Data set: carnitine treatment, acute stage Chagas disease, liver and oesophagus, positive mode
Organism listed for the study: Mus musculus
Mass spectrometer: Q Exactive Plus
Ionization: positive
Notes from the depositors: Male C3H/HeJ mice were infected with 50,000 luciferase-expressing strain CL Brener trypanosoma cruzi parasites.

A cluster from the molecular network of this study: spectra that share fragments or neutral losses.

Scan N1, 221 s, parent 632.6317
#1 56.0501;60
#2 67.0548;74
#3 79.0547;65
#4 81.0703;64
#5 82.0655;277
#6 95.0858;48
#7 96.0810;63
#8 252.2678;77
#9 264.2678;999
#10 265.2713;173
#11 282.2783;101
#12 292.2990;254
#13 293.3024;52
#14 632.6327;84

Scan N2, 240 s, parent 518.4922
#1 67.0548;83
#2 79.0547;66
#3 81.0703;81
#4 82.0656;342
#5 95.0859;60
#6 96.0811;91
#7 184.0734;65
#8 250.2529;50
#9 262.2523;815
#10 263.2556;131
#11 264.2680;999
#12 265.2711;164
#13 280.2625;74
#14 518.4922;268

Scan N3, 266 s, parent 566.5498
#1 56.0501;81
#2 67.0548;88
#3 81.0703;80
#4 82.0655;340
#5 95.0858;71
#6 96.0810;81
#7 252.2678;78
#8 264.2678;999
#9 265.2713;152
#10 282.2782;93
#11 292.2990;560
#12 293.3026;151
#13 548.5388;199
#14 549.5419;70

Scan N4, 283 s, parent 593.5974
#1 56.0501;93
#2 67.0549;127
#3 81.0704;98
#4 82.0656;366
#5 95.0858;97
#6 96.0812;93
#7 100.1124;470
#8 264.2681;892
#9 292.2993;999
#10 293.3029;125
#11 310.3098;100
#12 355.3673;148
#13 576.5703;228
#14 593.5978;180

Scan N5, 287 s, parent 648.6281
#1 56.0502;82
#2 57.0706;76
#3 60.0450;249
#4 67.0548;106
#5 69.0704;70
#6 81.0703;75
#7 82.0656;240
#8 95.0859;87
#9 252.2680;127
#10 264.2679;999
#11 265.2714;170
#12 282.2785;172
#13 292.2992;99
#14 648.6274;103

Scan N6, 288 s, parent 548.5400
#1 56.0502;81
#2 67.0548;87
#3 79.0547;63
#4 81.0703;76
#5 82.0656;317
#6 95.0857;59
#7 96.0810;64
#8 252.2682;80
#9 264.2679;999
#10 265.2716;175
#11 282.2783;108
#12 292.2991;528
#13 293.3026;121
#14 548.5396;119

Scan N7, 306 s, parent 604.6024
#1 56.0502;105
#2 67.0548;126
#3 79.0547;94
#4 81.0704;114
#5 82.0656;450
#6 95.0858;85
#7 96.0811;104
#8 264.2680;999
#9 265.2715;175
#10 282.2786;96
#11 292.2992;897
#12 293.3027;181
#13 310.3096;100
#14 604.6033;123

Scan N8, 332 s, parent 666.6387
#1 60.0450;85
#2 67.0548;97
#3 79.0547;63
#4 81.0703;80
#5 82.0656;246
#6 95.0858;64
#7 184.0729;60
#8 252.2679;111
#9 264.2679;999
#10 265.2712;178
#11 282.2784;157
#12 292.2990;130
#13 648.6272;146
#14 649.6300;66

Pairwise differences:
N1 - N6: 84.0917 (+C6H12)
N1 - N7: 28.0293 (+C2H4)
N8 - N1: 34.0070 (+H2O2)
N5 - N1: 15.9963 (+O)
N3 - N6: 18.0098 (+H2O)
N6 - N2: 30.0478 (+C2H6)
N4 - N6: 45.0574 (+C2H7N)

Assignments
N1: [M+H-H2O]+ of Cer 18:1;O2/24:0, C42H83NO3 (rule-based lipid annotation). Double-bond positions are not determined.
N6: Ion formula C36H70NO2+; adduct and structure open.
N7: Fragment formulas: 292.2992 C20H38N+, 264.2680 C18H34N+, 82.0656 C5H8N+, 81.0704 C6H9+, 67.0548 C5H7+, 56.0502 C3H6N+. Ion formula C40H78NO2+; adduct and structure open. Confidence 0.99.
N8: Ion C42H84NO4+, likely [M+H]+ of C42H83NO4; structure open.
N5: Cer 18:1;O2/24:1, C42H81NO3, [M+H]+; ceramide by its class-specific fragments.
N3: Fragment formulas: 292.2990 C20H38N+, 264.2678 C18H34N+. Level 3: Cer 36:1;O2 | C36H71NO3 | [M+H]+.
N2: Fragments are those of a ceramide. Mass fits Cer 34:2;O2, C34H65NO3, as [M+H-H2O]+. Sum composition; the individual chains are not resolved.
N4: Tentative composition C38H77N2O2+.
